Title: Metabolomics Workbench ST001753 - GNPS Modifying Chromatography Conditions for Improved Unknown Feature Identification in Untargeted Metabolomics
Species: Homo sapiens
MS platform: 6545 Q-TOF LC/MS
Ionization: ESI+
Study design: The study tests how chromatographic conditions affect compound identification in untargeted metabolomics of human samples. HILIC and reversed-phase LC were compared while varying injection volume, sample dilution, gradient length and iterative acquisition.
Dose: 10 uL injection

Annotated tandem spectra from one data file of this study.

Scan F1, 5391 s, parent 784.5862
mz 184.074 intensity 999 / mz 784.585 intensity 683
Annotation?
C44H83NO8P+; most likely C44H82NO8P as [M+H]+. No structure assigned. Likely class: Glycerophospholipids. Confidence 0.94.
Annotated peaks: 184.074 C5H15NO4P+; 784.585 C44H83NO8P+ precursor

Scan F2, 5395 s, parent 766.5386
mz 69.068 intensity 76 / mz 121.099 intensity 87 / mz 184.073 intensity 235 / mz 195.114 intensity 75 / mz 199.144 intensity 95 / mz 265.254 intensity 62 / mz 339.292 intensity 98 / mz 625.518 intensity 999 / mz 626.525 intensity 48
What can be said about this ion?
The ion is C43H77NO8P+. Likely class: Glycerophospholipids. Confidence 1.00.
Annotated peaks: 184.073 C5H15NO4P+; 195.114 C8H20O3P+; 625.518 C41H69O4+; 626.525 C37H73NO4P+

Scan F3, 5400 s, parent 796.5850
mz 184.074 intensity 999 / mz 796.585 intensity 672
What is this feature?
The ion is C45H83NO8P+. Confidence 0.95.
Annotated peaks: 184.074 C5H15NO4P+; 796.585 C45H83NO8P+ precursor

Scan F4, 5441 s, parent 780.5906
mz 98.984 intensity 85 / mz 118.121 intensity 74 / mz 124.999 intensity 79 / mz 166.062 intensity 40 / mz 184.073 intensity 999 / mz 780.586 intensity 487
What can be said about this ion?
The ion is C45H83NO7P+. Confidence 0.98.
Annotated peaks: 98.984 H4O4P+; 124.999 C2H6O4P+; 166.062 C5H13NO3P+; 184.073 C5H15NO4P+; 780.586 C45H83NO7P+ precursor

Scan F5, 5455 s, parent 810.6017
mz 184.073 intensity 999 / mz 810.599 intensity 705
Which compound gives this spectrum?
C46H85NO8P+; most likely C46H84NO8P as [M+H]+. No structure assigned. Confidence 0.95.
Annotated peaks: 184.073 C5H15NO4P+; 810.599 C46H85NO8P+ precursor

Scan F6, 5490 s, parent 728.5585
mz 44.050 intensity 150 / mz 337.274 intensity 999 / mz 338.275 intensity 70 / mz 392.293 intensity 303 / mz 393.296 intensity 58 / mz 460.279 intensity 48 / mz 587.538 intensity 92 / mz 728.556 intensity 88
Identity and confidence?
C41H79NO7P+; most likely C41H78NO7P as [M+H]+. No structure assigned. Confidence 0.95.
Annotated peaks: 44.050 C2H6N+; 337.274 C21H37O3+; 587.538 C39H71O3+; 728.556 C41H79NO7P+ precursor

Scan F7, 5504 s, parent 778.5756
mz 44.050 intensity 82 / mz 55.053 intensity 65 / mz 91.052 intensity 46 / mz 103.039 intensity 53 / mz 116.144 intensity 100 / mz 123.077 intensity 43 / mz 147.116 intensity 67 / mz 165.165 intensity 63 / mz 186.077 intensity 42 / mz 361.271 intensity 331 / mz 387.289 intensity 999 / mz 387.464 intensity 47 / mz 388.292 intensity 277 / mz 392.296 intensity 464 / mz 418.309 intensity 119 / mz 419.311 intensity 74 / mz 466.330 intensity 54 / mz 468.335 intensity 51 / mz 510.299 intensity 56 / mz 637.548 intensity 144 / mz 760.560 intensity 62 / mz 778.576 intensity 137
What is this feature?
The ion is C45H81NO7P+. Likely class: Glycerophospholipids. Confidence 1.00.
Annotated peaks: 44.050 C2H6N+; 103.039 C4H7O3+; 147.116 C11H15+; 387.289 C25H39O3+; 392.296 C27H38NO+; 466.330 C23H49NO6P+; 510.299 C27H45NO6P+; 760.560 C45H79NO6P+ (loss of H2O); 778.576 C45H81NO7P+ precursor

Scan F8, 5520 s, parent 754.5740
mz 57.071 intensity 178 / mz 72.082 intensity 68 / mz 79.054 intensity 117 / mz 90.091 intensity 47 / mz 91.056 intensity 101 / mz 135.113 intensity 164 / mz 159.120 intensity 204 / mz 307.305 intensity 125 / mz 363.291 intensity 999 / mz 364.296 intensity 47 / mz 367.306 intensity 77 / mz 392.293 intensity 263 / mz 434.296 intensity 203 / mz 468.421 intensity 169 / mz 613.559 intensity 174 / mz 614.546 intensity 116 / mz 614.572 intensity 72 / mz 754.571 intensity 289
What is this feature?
Lipid PE O-38:4 (C43H80NO7P, [M+H]+); chains and positions are not fixed. Confidence 0.91.
Annotated peaks: 57.071 C4H9+; 79.054 C6H7+; 90.091 C4H12NO+; 434.296 C26H43O3P+•; 468.421 C32H54NO+; 754.571 C43H81NO7P+ precursor

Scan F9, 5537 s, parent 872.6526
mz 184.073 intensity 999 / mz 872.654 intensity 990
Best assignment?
Level 3: PC O-44:8 | C52H90NO7P | [M+H]+.
Annotated peaks: 184.073 C5H15NO4P+; 872.654 C52H91NO7P+ precursor

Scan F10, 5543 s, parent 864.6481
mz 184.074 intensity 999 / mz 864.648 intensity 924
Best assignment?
C50H91NO8P+; most likely C50H90NO8P as [M+H]+. No structure assigned. Confidence 1.00.
Annotated peaks: 184.074 C5H15NO4P+; 864.648 C50H91NO8P+ precursor

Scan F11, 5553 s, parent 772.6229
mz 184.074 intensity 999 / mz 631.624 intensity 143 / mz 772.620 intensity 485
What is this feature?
ether phosphatidylcholine; PC O-36:2; C44H86NO7P; [M+H]+.
Annotated peaks: 184.074 C5H15NO4P+; 772.620 C44H87NO7P+ precursor

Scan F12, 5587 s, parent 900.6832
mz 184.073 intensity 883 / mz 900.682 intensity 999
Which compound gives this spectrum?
The ion is C54H95NO7P+. Confidence 0.93.
Annotated peaks: 184.073 C5H15NO4P+; 900.682 C54H95NO7P+ precursor

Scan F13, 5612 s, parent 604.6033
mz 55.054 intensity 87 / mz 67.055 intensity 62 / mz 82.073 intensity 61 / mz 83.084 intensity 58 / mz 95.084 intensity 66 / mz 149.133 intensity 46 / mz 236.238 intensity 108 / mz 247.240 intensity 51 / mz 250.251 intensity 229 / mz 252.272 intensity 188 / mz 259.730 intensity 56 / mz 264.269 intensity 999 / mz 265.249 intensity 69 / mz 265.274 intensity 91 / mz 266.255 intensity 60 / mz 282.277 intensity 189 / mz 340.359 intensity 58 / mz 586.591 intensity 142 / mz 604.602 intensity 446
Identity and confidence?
The ion is C40H78NO2+. Another ion of the same compound would help confirm this. Confidence 0.97.
Annotated peaks: 55.054 C4H7+; 67.055 C5H7+; 149.133 C11H17+; 236.238 C16H30N+; 264.269 C18H34N+; 586.591 C40H76NO+ (loss of H2O); 604.602 C40H78NO2+ precursor

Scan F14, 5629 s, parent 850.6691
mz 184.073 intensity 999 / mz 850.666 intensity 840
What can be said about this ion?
Lipid PC O-42:5 (C50H92NO7P, [M+H]+); chains and positions are not fixed. Confidence 0.97.
Annotated peaks: 184.073 C5H15NO4P+; 850.666 C50H93NO7P+ precursor

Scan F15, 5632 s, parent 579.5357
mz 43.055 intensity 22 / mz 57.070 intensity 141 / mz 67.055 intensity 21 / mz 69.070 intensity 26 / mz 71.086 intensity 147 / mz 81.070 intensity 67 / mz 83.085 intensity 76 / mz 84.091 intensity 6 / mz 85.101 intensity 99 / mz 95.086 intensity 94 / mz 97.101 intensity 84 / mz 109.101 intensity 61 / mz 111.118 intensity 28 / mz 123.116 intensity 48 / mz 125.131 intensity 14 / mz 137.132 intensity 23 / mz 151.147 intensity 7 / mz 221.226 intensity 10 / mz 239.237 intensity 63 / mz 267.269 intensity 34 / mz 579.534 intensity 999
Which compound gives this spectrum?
The ion is C37H71O4+. Confidence 1.00.
Annotated peaks: 43.055 C3H7+; 57.070 C4H9+; 67.055 C5H7+; 69.070 C5H9+; 71.086 C5H11+; 81.070 C6H9+; 83.085 C6H11+; 85.101 C6H13+; 95.086 C7H11+; 97.101 C7H13+; 109.101 C8H13+; 123.116 C9H15+; 125.131 C9H17+; 137.132 C10H17+; 151.147 C11H19+; 221.226 C16H29+; 239.237 C16H31O+; 267.269 C18H35O+; 579.534 C37H71O4+ precursor

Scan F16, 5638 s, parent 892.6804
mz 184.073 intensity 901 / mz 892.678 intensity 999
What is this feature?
Lipid PC 44:5 (C52H94NO8P, [M+H]+); chains and positions are not fixed. Confidence 0.94.
Annotated peaks: 184.073 C5H15NO4P+; 892.678 C52H95NO8P+ precursor

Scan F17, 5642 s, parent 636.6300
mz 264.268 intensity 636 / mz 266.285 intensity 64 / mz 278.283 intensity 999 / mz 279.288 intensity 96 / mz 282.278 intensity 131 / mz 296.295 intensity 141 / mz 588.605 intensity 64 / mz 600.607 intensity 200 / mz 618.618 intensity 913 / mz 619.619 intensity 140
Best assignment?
ceramide; Cer 41:1;O2; C41H81NO3; [M+H]+. Sum composition; the individual chains are not resolved.
Annotated peaks: 264.268 C18H34N+; 278.283 C19H36N+; 282.278 C18H36NO+; 296.295 C19H38NO+; 588.605 C40H78NO+ (loss of CH4O2); 600.607 C41H78NO+ (loss of 2 H2O); 618.618 C41H80NO2+ (loss of H2O)

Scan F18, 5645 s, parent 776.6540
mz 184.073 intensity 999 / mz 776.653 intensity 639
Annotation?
C44H91NO7P+; most likely C44H90NO7P as [M+H]+. No structure assigned. Confidence 0.99.
Annotated peaks: 184.073 C5H15NO4P+; 776.653 C44H91NO7P+ precursor

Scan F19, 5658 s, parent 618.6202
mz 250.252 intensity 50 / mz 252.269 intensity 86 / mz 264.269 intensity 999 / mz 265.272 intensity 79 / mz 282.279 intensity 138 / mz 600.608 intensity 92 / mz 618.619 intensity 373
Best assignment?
Head-group and chain ions give ceramide: Cer 18:1;O2/23:0, C41H81NO3, [M+H-H2O]+.
Annotated peaks: 250.252 C17H32N+; 252.269 C17H34N+; 264.269 C18H34N+; 282.279 C18H36NO+; 600.608 C41H78NO+ (loss of H2O); 618.619 C41H80NO2+ precursor

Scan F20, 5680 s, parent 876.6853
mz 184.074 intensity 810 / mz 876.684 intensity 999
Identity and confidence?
Lipid PC O-44:6 (C52H94NO7P, [M+H]+); chains and positions are not fixed. Confidence 0.93.
Annotated peaks: 184.074 C5H15NO4P+; 876.684 C52H95NO7P+ precursor

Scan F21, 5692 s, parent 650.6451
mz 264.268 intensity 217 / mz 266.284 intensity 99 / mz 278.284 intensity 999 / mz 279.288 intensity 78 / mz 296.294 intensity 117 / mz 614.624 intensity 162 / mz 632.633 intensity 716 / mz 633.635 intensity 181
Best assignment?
C42H84NO3+; most likely C42H83NO3 as [M+H]+. No structure assigned. Likely class: Sphingolipids. Confidence 0.93.
Annotated peaks: 264.268 C18H34N+; 266.284 C18H36N+; 278.284 C19H36N+; 296.294 C19H38NO+; 614.624 C42H80NO+ (loss of 2 H2O); 632.633 C42H82NO2+ (loss of H2O)

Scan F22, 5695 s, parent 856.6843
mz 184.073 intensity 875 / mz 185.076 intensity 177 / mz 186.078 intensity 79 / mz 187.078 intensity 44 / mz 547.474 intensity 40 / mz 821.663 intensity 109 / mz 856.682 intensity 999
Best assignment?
Formula only (level 4): ion C49H95NO8P+; adduct uncertain.
Annotated peaks: 184.073 C5H15NO4P+; 821.663 C49H92NO6P+•; 856.682 C49H95NO8P+ precursor

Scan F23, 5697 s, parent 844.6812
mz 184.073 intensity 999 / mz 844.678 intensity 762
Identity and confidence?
phosphatidylcholine; PC 40:1; C48H94NO8P; [M+H]+.
Annotated peaks: 184.073 C5H15NO4P+; 844.678 C48H95NO8P+ precursor

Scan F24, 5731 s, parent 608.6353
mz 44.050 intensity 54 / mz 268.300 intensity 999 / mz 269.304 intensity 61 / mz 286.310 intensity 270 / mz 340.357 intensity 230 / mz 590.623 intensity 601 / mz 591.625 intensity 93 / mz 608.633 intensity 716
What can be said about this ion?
C40H82NO2+; most likely C40H81NO2 as [M+H]+. No structure assigned. Confidence 0.84.
Possible structures for C40H81NO2 [M+H]+ (probability): N-[(2S,3R)-3-hydroxyoctadecan-2-yl]docosanamide, CCCCCCCCCCCCCCCCCCCCCC(=O)NC(C)C(O)CCCCCCCCCCCCCCC: 30%; none of these: 70%
Annotated peaks: 44.050 C2H6N+; 268.300 C18H38N+; 286.310 C18H40NO+; 340.357 C22H46NO+; 590.623 C40H80NO+ (loss of H2O); 608.633 C40H82NO2+ precursor

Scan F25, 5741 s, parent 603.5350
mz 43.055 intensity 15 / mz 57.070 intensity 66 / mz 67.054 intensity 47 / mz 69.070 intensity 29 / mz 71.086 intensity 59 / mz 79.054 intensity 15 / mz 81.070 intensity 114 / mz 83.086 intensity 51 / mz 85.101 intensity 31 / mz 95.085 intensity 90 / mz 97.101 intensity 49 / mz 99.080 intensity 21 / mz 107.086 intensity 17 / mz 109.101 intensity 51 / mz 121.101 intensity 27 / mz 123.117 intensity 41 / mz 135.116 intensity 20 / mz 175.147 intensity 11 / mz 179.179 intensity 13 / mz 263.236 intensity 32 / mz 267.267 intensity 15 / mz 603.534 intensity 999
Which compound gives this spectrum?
The ion is C39H71O4+. Likely class: Glycerolipids. Confidence 1.00.
Annotated peaks: 43.055 C3H7+; 57.070 C4H9+; 67.054 C5H7+; 69.070 C5H9+; 71.086 C5H11+; 79.054 C6H7+; 81.070 C6H9+; 83.086 C6H11+; 85.101 C6H13+; 95.085 C7H11+; 97.101 C7H13+; 99.080 C6H11O+; 107.086 C8H11+; 109.101 C8H13+; 121.101 C9H13+; 123.117 C9H15+; 135.116 C10H15+; 175.147 C13H19+; 179.179 C13H23+; 263.236 C18H31O+; 267.267 C18H35O+; 603.534 C39H71O4+ precursor
